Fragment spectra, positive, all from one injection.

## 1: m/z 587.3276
69.0342 <1405> <C4H5O+>; 70.0658 <536>; 73.0292 <525> <C3H5O2+>; 83.0498 <771> <C5H7O+>; 84.0815 <464>; 86.0970 <764>; 87.0447 <3950> <C4H7O2+>; 89.0603 <10000> <C4H9O2+>; 95.0496 <333>; 99.0446 <3455> <C5H7O2+>; 111.0445 <1549> <C6H7O2+>; 116.0709 <305>; 125.0601 <806> <C7H9O2+>; 129.0549 <521> <C6H9O3+>; 131.0702 <547> <C6H11O3+>; 133.0861 <5059> <C6H13O3+>; 137.0598 <412> <C8H9O2+>; 155.0704 <1951> <C8H11O3+>; 173.0810 <755> <C8H13O4+>; 177.1125 <1028> <C8H17O4+>; 199.0968 <400>; 287.1490 <385>
Assignment: Composition C26H51O14+; not identified further. tR 2.7 min.

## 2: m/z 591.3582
70.0659 <600>; 72.0815 <317>; 84.0814 <466>; 86.0971 <372>; 87.0446 <1349> <C4H7O2+>; 89.0603 <10000> <C4H9O2+>; 131.0704 <345> <C6H11O3+>; 133.0861 <4998> <C6H13O3+>; 177.1121 <1046> <C8H17O4+>
Assignment: Tentative: HO-PEG13-OH (C26H54O14, [M+H]+), OCCOCCOCCOCCOCCOCCOCCOCCOCCOCCOCCOCCOCCO, or a close isomer. tR 2.8 min.

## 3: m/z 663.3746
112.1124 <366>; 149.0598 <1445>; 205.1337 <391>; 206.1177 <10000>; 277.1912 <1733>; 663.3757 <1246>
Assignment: Unknown. tR 3.0 min.

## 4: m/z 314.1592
55.0550 <1198> <C4H7+>; 83.0861 <3557> <C6H11+>; 101.0237 <310>; 126.0915 <10000> <C7H12NO+>; 196.1332 <706> <C11H18NO2+>; 208.1332 <337>; 236.1281 <1855> <C13H18NO3+ loss of C2H6O3>; 250.1436 <684> <C14H20NO3+ loss of CH2O2 + H2O>; 278.1385 <1257> <C15H20NO4+ loss of 2 H2O>; 296.1491 <1046> <C15H22NO5+ loss of H2O>; 314.1597 <1255> <precursor>
Assignment: Composition C15H24NO6+; not identified further. Class: Carboxylic acids and derivatives. tR 3.0 min.

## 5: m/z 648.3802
69.0343 <1267> <C4H5O+>; 73.0291 <497> <C3H5O2+>; 73.0655 <304>; 83.0498 <670> <C5H7O+>; 87.0447 <3198> <C4H7O2+>; 89.0603 <10000> <C4H9O2+>; 95.0496 <376>; 99.0445 <2920> <C5H7O2+>; 111.0444 <1583> <C6H7O2+>; 125.0599 <775> <C7H9O2+>; 129.0550 <385>; 131.0704 <569> <C6H11O3+>; 133.0861 <5215> <C6H13O3+>; 137.0597 <426> <C8H9O2+>; 155.0703 <1749> <C8H11O3+>; 173.0809 <575> <C8H13O4+>; 177.1123 <1099> <C8H17O4+>; 287.1493 <321>
Assignment: Ion C28H58NO15+, likely [M+NH4]+ of C28H54O15; structure open. tR 2.8 min.
Candidates for C28H54O15 [M+NH4]+, with the chance of each: OCCOCCOCCOCCOCCOCCOC1COC2C(OCCOCCOCCOCCOCCO)COC12 (in silico), p=14%; not listed, p=86%

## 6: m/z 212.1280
55.0551 <3628> <C4H7+>; 69.0706 <490> <C5H9+>; 70.0658 <386>; 83.0861 <7495> <C6H11+>; 84.0814 <377>; 86.0969 <339>; 97.1019 <977> <C7H13+>; 98.0606 <1221> <C5H8NO+>; 124.0758 <331>; 124.1123 <1694> <C8H14N+ loss of C3H4O3>; 126.0915 <10000> <C7H12NO+ loss of C4H6O2>; 138.1277 <1825> <C9H16N+ loss of C2H2O3>; 152.0707 <324>; 152.1072 <1376> <C9H14NO+ loss of C2H4O2>; 166.0862 <312>; 166.1227 <3965> <C10H16NO+ loss of CH2O2>; 194.1176 <8218> <C11H16NO2+ loss of H2O>; 212.1282 <8047> <precursor>
Assignment: Ion C11H18NO3+, likely [M+H]+ of C11H17NO3; structure open. tR 2.7 min.

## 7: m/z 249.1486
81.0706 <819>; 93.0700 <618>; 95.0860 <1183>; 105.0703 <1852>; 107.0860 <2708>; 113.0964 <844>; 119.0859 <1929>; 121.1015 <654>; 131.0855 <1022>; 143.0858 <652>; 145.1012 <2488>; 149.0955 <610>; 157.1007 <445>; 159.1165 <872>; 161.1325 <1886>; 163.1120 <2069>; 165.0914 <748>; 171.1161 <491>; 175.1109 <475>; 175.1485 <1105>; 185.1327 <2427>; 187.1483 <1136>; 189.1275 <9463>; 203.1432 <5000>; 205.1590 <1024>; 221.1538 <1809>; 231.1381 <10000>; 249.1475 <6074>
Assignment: Unknown. tR 2.7 min.

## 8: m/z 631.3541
69.0343 <1494> <C4H5O+>; 70.0660 <588>; 73.0290 <530> <C3H5O2+>; 83.0497 <969> <C5H7O+>; 84.0814 <426>; 86.0970 <729>; 87.0447 <3618> <C4H7O2+>; 89.0603 <10000> <C4H9O2+>; 95.0496 <442> <C6H7O+>; 99.0445 <3401> <C5H7O2+>; 107.0706 <359>; 111.0444 <1766> <C6H7O2+>; 113.0600 <311>; 125.0600 <674> <C7H9O2+>; 129.0550 <429> <C6H9O3+>; 131.0706 <707> <C6H11O3+>; 133.0861 <5059> <C6H13O3+>; 137.0597 <308>; 155.0703 <1570> <C8H11O3+>; 173.0809 <555> <C8H13O4+>; 177.1117 <1137> <C8H17O4+>
Assignment: Composition C28H55O15+; not identified further. tR 2.8 min.

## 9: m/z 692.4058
69.0342 <1212> <C4H5O+>; 73.0291 <485> <C3H5O2+>; 73.0656 <319>; 83.0498 <620> <C5H7O+>; 84.0814 <305>; 87.0446 <3328> <C4H7O2+>; 89.0603 <10000> <C4H9O2+>; 95.0496 <403> <C6H7O+>; 99.0445 <2649> <C5H7O2+>; 107.0708 <321>; 111.0444 <1428> <C6H7O2+>; 117.0913 <303>; 125.0599 <639> <C7H9O2+>; 129.0548 <383>; 131.0704 <630> <C6H11O3+>; 133.0861 <5869> <C6H13O3+>; 137.0598 <394>; 155.0703 <1534> <C8H11O3+>; 173.0809 <580> <C8H13O4+>; 177.1122 <1293> <C8H17O4+>; 199.0968 <322>
Assignment: Ion C30H62NO16+, likely [M+NH4]+ of C30H58O16; structure open. tR 2.8 min.

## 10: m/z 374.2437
55.0550 <730> <C4H7+>; 70.0658 <1707> <C4H8N+>; 72.0815 <444> <C4H10N+>; 81.0704 <394> <C6H9+>; 83.0862 <1023> <C6H11+>; 84.0451 <445> <C4H6NO+>; 84.0814 <6284> <C5H10N+>; 86.0970 <2793> <C5H12N+>; 108.0814 <394> <C7H10N+>; 110.0716 <703> <C5H8N3+>; 116.0710 <768> <C5H10NO2+>; 120.0811 <1674> <C8H10N+>; 122.0967 <2727> <C8H12N+>; 124.0757 <344> <C7H10NO+>; 126.0916 <1591> <C7H12NO+>; 129.1024 <633> <C6H13N2O+>; 130.0867 <704> <C6H12NO2+>; 152.1085 <305>; 166.0864 <5708> <C9H12NO2+>; 168.1029 <477> <C9H14NO2+>; 180.1021 <778> <C10H14NO2+>; 189.1402 <369>; 210.1286 <1724> <C15H16N+>; 231.1494 <748> <C14H19N2O+>; 249.1602 <2456> <C14H21N2O2+>; 314.2245 <434>; 356.2341 <555> <C21H30N3O2+ loss of H2O>; 374.2446 <10000> <precursor>
Assignment: Tentative composition C21H32N3O3+. This ion alone may not settle the call. tR 2.8 min.

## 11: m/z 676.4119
59.0501 <664> <C3H7O+>; 69.0342 <1589> <C4H5O+>; 70.0659 <2954> <C4H8N+>; 72.0814 <1814> <C4H10N+>; 73.0656 <552> <C4H9O+>; 83.0499 <1097> <C5H7O+>; 84.0813 <1453> <C5H10N+>; 86.0970 <1816> <C5H12N+>; 87.0445 <4675> <C4H7O2+>; 89.0604 <10000> <C4H9O2+>; 99.0445 <2903> <C5H7O2+>; 104.0534 <551>; 110.0715 <553>; 111.0444 <1189> <C6H7O2+>; 116.0708 <1045> <C5H10NO2+>; 125.0603 <707> <C7H9O2+>; 126.0923 <594> <C7H12NO+>; 131.0703 <1013> <C6H11O3+>; 133.0860 <6909> <C6H13O3+>; 137.0597 <720> <C8H9O2+>; 155.0707 <2583> <C8H11O3+>; 173.0812 <567> <C8H13O4+>; 177.1127 <2008> <C8H17O4+>; 199.0967 <587> <C10H15O4+>; 243.1219 <542>; 305.1587 <557>; 331.1759 <531> <C16H27O7+>; 676.4026 <572>
Assignment: Composition C30H62NO15+; not identified further. This ion alone may not settle the call. tR 2.8 min.

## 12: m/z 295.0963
83.0861 <280>; 84.0814 <552>; 121.0288 <1825> <C7H5O2+>; 126.0918 <409>; 168.1016 <341>; 173.0598 <306>; 211.0756 <2893> <C14H11O2+ loss of C4H4O2>; 221.0965 <273>; 225.0915 <326>; 249.0914 <1394> <C17H13O2+ loss of CH2O2>; 253.0861 <4766> <C16H13O3+ loss of C2H2O>; 267.1018 <1606> <C17H15O3+ loss of CO>; 271.0950 <300>; 277.0861 <8760> <C18H13O3+ loss of H2O>; 295.0967 <10000> <precursor>
Assignment: Composition C18H15O4+; not identified further. tR 2.9 min.

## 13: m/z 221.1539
56.9656 <1560>; 69.0706 <1131> <C5H9+>; 71.0498 <735> <C4H7O+>; 79.0547 <763> <C6H7+>; 81.0705 <1686> <C6H9+>; 85.0654 <641> <C5H9O+>; 89.0603 <786>; 91.0547 <746> <C7H7+>; 93.0704 <1703> <C7H9+>; 95.0860 <3396> <C7H11+>; 105.0702 <2089> <C8H9+>; 107.0861 <1597> <C8H11+>; 119.0857 <3528> <C9H11+>; 121.1014 <2372> <C9H13+>; 123.0809 <914> <C8H11O+ loss of C6H10O>; 133.1014 <2480> <C10H13+ loss of C4H8O2>; 147.1173 <1469> <C11H15+ loss of C3H6O2>; 157.1013 <809> <C12H13+ loss of C2H8O2>; 159.1168 <2026> <C12H15+ loss of C2H6O2>; 161.0598 <1580>; 161.1326 <10000> <C12H17+ loss of C2H4O2>; 175.0746 <748>; 175.1483 <3782> <C13H19+ loss of CH2O2>; 179.1071 <961> <C11H15O2+ loss of C3H6>; 185.1322 <1388> <C14H17+ loss of 2 H2O>; 203.1432 <3086> <C14H19O+ loss of H2O>; 211.0273 <1711>; 221.1531 <5444> <precursor>
Assignment: Composition C14H21O2+; not identified further. Possibly an in-source product of scan 7. tR 2.8 min.

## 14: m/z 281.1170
84.0812 <248>; 107.0496 <6694> <C7H7O+>; 126.0916 <220>; 133.0650 <2100> <C9H9O+>; 145.0649 <1382> <C10H9O+>; 159.0804 <294> <C11H11O+>; 161.0598 <1541> <C10H9O2+>; 187.0755 <2935> <C12H11O2+ loss of C6H6O>; 235.1118 <338> <C17H15O+ loss of CH2O2>; 239.1068 <827> <C16H15O2+ loss of C2H2O>; 263.1068 <2834> <C18H15O2+ loss of H2O>; 281.1174 <10000> <precursor>
Assignment: Composition C18H17O3+; not identified further. tR 3.0 min.

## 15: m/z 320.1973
55.0552 <537> <C4H7+>; 70.0659 <728> <C4H8N+>; 83.0863 <991> <C6H11+>; 84.0813 <795> <C5H10N+>; 86.0972 <514> <C5H12N+>; 108.0811 <659> <C7H10N+>; 116.0711 <341>; 120.0814 <346>; 126.0917 <1385> <C7H12NO+>; 160.0760 <376>; 166.0868 <314>; 168.1018 <560> <C9H14NO2+>; 177.1026 <1682> <C10H13N2O+>; 195.1130 <10000> <C10H15N2O2+>; 320.1973 <8081> <precursor>
Assignment: Tentative composition C17H26N3O3+. This ion alone may not settle the call. tR 2.8 min.

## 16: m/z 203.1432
119.0859 <5044> <C9H11+ loss of C5H8O>; 133.0650 <370>; 157.1014 <373>; 159.1170 <10000> <C12H15+ loss of C2H4O>; 185.1327 <653> <C14H17+ loss of H2O>; 203.1432 <3755> <precursor>
Assignment: Composition C14H19O+; not identified further. tR 2.7 min.

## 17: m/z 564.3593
87.0447 <1042> <C4H7O2+>; 89.0603 <10000> <C4H9O2+>; 131.0705 <349> <C6H11O3+>; 133.0861 <5708> <C6H13O3+>; 177.1123 <1528> <C8H17O4+>
Assignment: dodecaethylene glycol, C24H50O13, [M+NH4]+, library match (level 2). SMILES OCCOCCOCCOCCOCCOCCOCCOCCOCCOCCOCCOCCO. Belongs to Organooxygen compounds. tR 2.7 min.

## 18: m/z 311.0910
107.0496 <701> <C7H7O+>; 145.0652 <311>; 168.1023 <528>; 210.0679 <426>; 211.0756 <959> <C14H11O2+>; 219.0807 <482> <C16H11O+ loss of C2H4O4>; 231.0809 <321>; 237.0912 <539> <C16H13O2+ loss of C2H2O3>; 247.0756 <10000> <C17H11O2+ loss of CH2O2 + H2O>; 249.0912 <457> <C17H13O2+ loss of CH2O3>; 265.0860 <1627> <C17H13O3+ loss of CH2O2>; 293.0812 <369>; 311.0916 <9609> <precursor>
Assignment: Ion C18H15O5+, likely [M+H]+ of C18H14O5; structure open. tR 2.9 min.

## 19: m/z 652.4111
87.0447 <1421> <C4H7O2+>; 89.0603 <10000> <C4H9O2+>; 131.0705 <409> <C6H11O3+>; 133.0861 <5400> <C6H13O3+>; 177.1123 <1427> <C8H17O4+>
Assignment: [M+NH4]+ of C28H58O15. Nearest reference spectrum HO-PEG14-OH, OCCOCCOCCOCCOCCOCCOCCOCCOCCOCCOCCOCCOCCOCCO; the fit is partial, so an isomer is as likely. tR 2.9 min.

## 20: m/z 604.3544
69.0342 <1388> <C4H5O+>; 73.0292 <419> <C3H5O2+>; 83.0498 <735> <C5H7O+>; 87.0447 <3523> <C4H7O2+>; 89.0603 <10000> <C4H9O2+>; 95.0497 <408> <C6H7O+>; 99.0446 <3123> <C5H7O2+>; 111.0444 <1702> <C6H7O2+>; 125.0600 <874> <C7H9O2+>; 129.0549 <404> <C6H9O3+>; 131.0705 <596> <C6H11O3+>; 133.0861 <5376> <C6H13O3+>; 137.0599 <395>; 155.0703 <1956> <C8H11O3+>; 173.0809 <719> <C8H13O4+>; 177.1122 <1222> <C8H17O4+>; 199.0962 <382>; 287.1490 <329>; 305.1594 <357>; 587.3280 <360>
Assignment: Ion C26H54NO14+, likely [M+NH4]+ of C26H50O14; structure open. tR 2.7 min.

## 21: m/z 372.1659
55.0551 <1879> <C4H7+>; 70.0659 <748> <C4H8N+>; 72.0815 <392>; 83.0862 <4321> <C6H11+>; 84.0814 <935> <C5H10N+>; 86.0971 <1035> <C5H12N+>; 126.0916 <10000> <C7H12NO+>; 354.1546 <2854> <C17H24NO7+ loss of H2O>; 372.1623 <2556> <precursor>
Assignment: Precursor ion composition C17H26NO8+; no structure assigned. tR 2.7 min.

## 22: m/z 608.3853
87.0447 <1223> <C4H7O2+>; 89.0603 <10000> <C4H9O2+>; 131.0704 <367>; 133.0861 <5269> <C6H13O3+>; 177.1123 <1398> <C8H17O4+>
Assignment: Level 3: C26H54O14 | [M+NH4]+ | HO-PEG13-OH or isomer | OCCOCCOCCOCCOCCOCCOCCOCCOCCOCCOCCOCCOCCO. tR 2.8 min.

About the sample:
Sample origin: Homo sapiens
Mass spectrometer: Q Exactive
Treatment: anti-inflammatory diet
Method: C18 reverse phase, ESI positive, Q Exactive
Extract: methanol-water (1:1)
Clinical group: rheumatoid arthritis
Time: visit T1
Material: feces
Dataset: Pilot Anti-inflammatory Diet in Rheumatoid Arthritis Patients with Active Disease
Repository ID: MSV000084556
